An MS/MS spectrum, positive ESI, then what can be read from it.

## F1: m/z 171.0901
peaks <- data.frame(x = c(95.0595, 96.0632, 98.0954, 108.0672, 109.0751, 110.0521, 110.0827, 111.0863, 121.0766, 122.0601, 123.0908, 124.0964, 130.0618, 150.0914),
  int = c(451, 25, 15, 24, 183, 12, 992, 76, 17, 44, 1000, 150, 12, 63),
  annotation = c("C5H7N2+", NA, NA, NA, NA, NA, NA, NA, NA, NA, NA, NA, NA, NA))
Interpretation: Formula C11H10N2 ([M+H]+), rings plus double bonds: 8. No structure assigned. RT 1.7 min.

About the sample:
Organism: Photorhabdus or Xenorhabdus
Instrument: impact
Preparation in this study: Bacterial cultures grown in two media, extracted with methanol, analysed by LC-MS/MS on a Bruker impact qTOF.
Run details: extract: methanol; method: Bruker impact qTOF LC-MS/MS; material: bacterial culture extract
Data set: PhotoXeno Thai screen
